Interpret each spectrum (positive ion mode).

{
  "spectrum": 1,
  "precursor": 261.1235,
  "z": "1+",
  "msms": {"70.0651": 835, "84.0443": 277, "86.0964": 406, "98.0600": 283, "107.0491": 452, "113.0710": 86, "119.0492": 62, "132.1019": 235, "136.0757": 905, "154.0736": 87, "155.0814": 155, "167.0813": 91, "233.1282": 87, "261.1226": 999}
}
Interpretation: [M+H]+ of C14H16N2O3. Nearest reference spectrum cyclo(tyrosyl-prolyl), O=C1C(Cc2ccc(O)cc2)N=C(O)C2CCCN12; the fit is partial, so an isomer is as likely. Compound class: Carboxylic acids and derivatives. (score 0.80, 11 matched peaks). tR 3.0 min.
Peaks:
70.0651 C4H8N+
98.0600 C5H8NO+
107.0491 C7H7O+
113.0710 C5H9N2O+
119.0492 C8H7O+
136.0757 C8H10NO+
155.0814 C7H11N2O2+
233.1282 C13H17N2O2+ loss of CO
261.1226 precursor

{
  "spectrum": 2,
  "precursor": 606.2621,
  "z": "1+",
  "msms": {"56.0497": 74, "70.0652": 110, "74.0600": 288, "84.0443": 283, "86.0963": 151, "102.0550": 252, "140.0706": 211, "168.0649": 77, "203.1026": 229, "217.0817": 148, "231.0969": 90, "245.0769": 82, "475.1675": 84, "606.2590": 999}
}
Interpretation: Likely formula C24H39N5O13 ([M+H]+, ion C24H40N5O13+). Estimated probability 0.95. tR 3.0 min.
Peaks:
56.0497 C3H6N+
70.0652 C4H8N+
74.0600 C3H8NO+
84.0443 C4H6NO+
86.0963 C5H12N+
102.0550 C4H8NO2+
140.0706 C7H10NO2+
168.0649 C8H10NO3+
203.1026 C8H15N2O4+
217.0817 C8H13N2O5+
231.0969 C9H15N2O5+
245.0769 C9H13N2O6+
475.1675 C18H27N4O11+
606.2590 precursor

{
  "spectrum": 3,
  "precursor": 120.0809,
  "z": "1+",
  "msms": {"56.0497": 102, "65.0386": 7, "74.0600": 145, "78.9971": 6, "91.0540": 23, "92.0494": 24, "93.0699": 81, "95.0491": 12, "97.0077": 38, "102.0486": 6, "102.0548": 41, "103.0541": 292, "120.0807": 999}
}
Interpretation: Ion formula C8H10N+; adduct and structure open. May be an in-source fragment. Estimated probability 1.00. tR 3.0 min.
Peaks:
56.0497 C3H6N+ loss of C5H4
91.0540 C7H7+ loss of CH3N
92.0494 C6H6N+ loss of C2H4
93.0699 C7H9+ loss of HCN
103.0541 C8H7+ loss of NH3
120.0807 precursor

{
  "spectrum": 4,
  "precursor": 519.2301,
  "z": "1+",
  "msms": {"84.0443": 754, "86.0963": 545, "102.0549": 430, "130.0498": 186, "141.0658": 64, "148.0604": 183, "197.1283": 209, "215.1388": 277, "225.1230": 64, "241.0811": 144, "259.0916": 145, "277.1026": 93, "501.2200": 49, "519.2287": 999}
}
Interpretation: Likely formula C21H34N4O11 ([M+H]+, ion C21H35N4O11+). Likely class: Polypeptides. Estimated probability 0.97. tR 3.0 min.
Peaks:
84.0443 C4H6NO+
86.0963 C5H12N+
102.0549 C4H8NO2+
130.0498 C5H8NO3+
141.0658 C6H9N2O2+
148.0604 C5H10NO4+
197.1283 C10H17N2O2+
215.1388 C10H19N2O3+
225.1230 C11H17N2O3+
241.0811 C10H13N2O5+
259.0916 C10H15N2O6+
277.1026 C10H17N2O7+
501.2200 C21H33N4O10+ loss of H2O
519.2287 precursor
Possible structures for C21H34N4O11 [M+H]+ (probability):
0.15 CC(C)CC(NC(=O)C(N)CCC(=O)O)C(=O)NC(CCC(=O)O)C(=O)NC(CCC(=O)O)C(=O)O (in silico)
0.85 other

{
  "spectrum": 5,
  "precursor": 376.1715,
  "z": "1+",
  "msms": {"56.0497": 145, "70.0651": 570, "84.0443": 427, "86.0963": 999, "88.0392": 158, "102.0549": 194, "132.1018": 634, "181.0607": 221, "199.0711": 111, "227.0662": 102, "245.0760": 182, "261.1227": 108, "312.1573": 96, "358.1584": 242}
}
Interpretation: Ion formula C15H26N3O8+; adduct and structure open. Likely class: Polypeptides. Estimated probability 0.99. tR 3.0 min.
Peaks:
56.0497 C3H6N+
70.0651 C4H8N+
84.0443 C4H6NO+
86.0963 C5H12N+
88.0392 C3H6NO2+
102.0549 C4H8NO2+
132.1018 C6H14NO2+
181.0607 C8H9N2O3+
199.0711 C8H11N2O4+
227.0662 C9H11N2O5+
245.0760 C9H13N2O6+
261.1227 C14H17N2O3+

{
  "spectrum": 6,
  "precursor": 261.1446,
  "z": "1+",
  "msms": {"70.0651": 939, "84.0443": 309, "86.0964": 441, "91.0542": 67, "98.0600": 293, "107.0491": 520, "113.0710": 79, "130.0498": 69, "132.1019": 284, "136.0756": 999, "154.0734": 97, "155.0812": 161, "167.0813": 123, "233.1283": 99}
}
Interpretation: Ion formula C11H21N2O5+; adduct and structure open. Likely class: Carboxylic acids and derivatives. May be an in-source fragment. Estimated probability 0.99. tR 3.0 min.
Peaks:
70.0651 C4H8N+
84.0443 C4H6NO+
86.0964 C5H12N+
91.0542 C7H7+
98.0600 C5H8NO+
107.0491 C7H7O+
113.0710 C5H9N2O+
130.0498 C5H8NO3+
132.1019 C6H14NO2+
136.0756 C8H10NO+
155.0812 C7H11N2O2+
167.0813 C8H11N2O2+ loss of C3H10O3

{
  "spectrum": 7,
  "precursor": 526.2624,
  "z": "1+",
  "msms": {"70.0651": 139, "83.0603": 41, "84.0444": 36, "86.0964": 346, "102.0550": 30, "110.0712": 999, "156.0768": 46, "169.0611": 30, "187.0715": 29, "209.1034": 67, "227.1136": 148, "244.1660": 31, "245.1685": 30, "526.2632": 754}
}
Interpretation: Ion formula C22H36N7O8+; adduct and structure open. Likely class: Polypeptides. Estimated probability 0.93. tR 3.1 min.
Peaks:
70.0651 C4H8N+
83.0603 C4H7N2+
86.0964 C5H12N+
110.0712 C5H8N3+
156.0768 C6H10N3O2+
209.1034 C9H13N4O2+
227.1136 C9H15N4O3+
526.2632 precursor

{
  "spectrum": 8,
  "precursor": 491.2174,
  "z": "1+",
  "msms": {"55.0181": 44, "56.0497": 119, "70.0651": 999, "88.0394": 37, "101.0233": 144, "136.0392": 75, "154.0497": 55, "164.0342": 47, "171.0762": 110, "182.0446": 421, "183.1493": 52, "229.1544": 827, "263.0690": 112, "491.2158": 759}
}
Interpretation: Likely formula C20H34N4O8S ([M+H]+, ion C20H35N4O8S+). Estimated probability 0.99. tR 3.1 min.
Peaks:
55.0181 C3H3O+
56.0497 C3H6N+
70.0651 C4H8N+
101.0233 C4H5O3+
136.0392 C7H6NO2+
154.0497 C7H8NO3+
164.0342 C8H6NO3+
171.0762 C7H11N2O3+
182.0446 C8H8NO4+
183.1493 C10H19N2O+
229.1544 C11H21N2O3+
263.0690 C9H15N2O5S+
491.2158 precursor

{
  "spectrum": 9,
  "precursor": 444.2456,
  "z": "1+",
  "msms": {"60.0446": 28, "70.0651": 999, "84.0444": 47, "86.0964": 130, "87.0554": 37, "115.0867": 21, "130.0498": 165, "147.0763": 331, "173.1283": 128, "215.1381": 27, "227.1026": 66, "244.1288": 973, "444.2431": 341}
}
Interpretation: Likely formula C19H33N5O7 ([M+H]+, ion C19H34N5O7+). Estimated probability 0.97. tR 3.1 min.
Peaks:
70.0651 C4H8N+
84.0444 C4H6NO+
86.0964 C5H12N+
130.0498 C5H8NO3+
147.0763 C5H11N2O3+
173.1283 C8H17N2O2+
227.1026 C10H15N2O4+
244.1288 C10H18N3O4+
444.2431 precursor

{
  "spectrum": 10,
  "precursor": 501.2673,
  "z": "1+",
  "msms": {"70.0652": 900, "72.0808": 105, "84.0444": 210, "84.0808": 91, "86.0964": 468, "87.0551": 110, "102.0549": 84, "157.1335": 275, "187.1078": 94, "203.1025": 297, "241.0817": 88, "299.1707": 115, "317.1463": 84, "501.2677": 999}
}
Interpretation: Likely formula C21H36N6O8 ([M+H]+, ion C21H37N6O8+). Estimated probability 0.95. tR 3.1 min.
Peaks:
70.0652 C4H8N+
72.0808 C4H10N+
84.0444 C4H6NO+
84.0808 C5H10N+
86.0964 C5H12N+
87.0551 C3H7N2O+
102.0549 C4H8NO2+
157.1335 C8H17N2O+
187.1078 C8H15N2O3+
203.1025 C8H15N2O4+
241.0817 C10H13N2O5+
317.1463 C12H21N4O6+
501.2677 precursor
Possible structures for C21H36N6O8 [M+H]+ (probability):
0.16 CC(C)CC(NC(=O)C(C)N)C(=O)NC(CC(N)=O)C(=O)N1CCCC1C(=O)NC(CO)C(=O)O (in silico)
0.03 CC(C)CC(NC(=O)C(C)N)C(=O)NC(CC(N)=O)C(=O)NC(CO)C(=O)N1CCCC1C(=O)O
0.81 other

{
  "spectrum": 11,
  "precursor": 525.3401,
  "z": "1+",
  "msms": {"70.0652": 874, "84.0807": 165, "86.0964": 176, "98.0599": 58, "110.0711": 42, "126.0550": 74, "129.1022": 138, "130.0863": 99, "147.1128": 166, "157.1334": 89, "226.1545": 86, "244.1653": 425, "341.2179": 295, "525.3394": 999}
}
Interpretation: Likely formula C25H44N6O6 ([M+H]+, ion C25H45N6O6+). Likely class: Polypeptides. Estimated probability 1.00. tR 3.1 min.
Peaks:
70.0652 C4H8N+
84.0807 C5H10N+
86.0964 C5H12N+
98.0599 C5H8NO+
110.0711 C5H8N3+
126.0550 C6H8NO2+
129.1022 C6H13N2O+
130.0863 C6H12NO2+
147.1128 C6H15N2O2+
157.1334 C8H17N2O+
226.1545 C11H20N3O2+
244.1653 C11H22N3O3+
341.2179 C16H29N4O4+
525.3394 precursor
Possible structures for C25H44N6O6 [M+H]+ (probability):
0.15 CCC(C)C(NC(=O)C(C)N)C(=O)N1CCCC1C(=O)N1CCCC1C(=O)NC(CCCCN)C(=O)O (in silico)
0.09 CC(C)CC(NC(=O)C(C)N)C(=O)N1CCCC1C(=O)N1CCCC1C(=O)NC(CCCCN)C(=O)O (in silico)
0.76 other

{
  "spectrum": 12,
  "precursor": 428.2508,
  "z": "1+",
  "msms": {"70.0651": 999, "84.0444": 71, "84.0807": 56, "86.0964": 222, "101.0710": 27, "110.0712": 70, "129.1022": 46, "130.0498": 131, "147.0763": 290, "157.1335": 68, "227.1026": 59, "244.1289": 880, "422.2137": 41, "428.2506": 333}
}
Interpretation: Likely formula C19H33N5O6 ([M+H]+, ion C19H34N5O6+). Likely class: Polypeptides. Estimated probability 0.99. tR 3.1 min.
Peaks:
70.0651 C4H8N+
84.0444 C4H6NO+
84.0807 C5H10N+
86.0964 C5H12N+
110.0712 C5H8N3+
129.1022 C6H13N2O+
130.0498 C5H8NO3+
147.0763 C5H11N2O3+
157.1335 C8H17N2O+
227.1026 C10H15N2O4+
244.1289 C10H18N3O4+
428.2506 precursor
Possible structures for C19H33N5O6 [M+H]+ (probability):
0.10 CCC(C)C(NC(=O)C(C)N)C(=O)N1CCCC1C(=O)NC(CCC(N)=O)C(=O)O (in silico)
0.07 CC(C)CC(NC(=O)C(C)N)C(=O)N1CCCC1C(=O)NC(CCC(N)=O)C(=O)O (in silico)
0.83 other

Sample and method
Organism or sample type: Pseudomonas aeruginosa
Instrument: Q Exactive
Sample: material: culture; extract: ethanol; medium: Lysogeny Broth (LB); strain: isolate VVP10; health: cystic fibrosis clinical isolate
Title: P aeruginosa specialized metabolome
Keywords: cystic fibrosis, pseudomonas
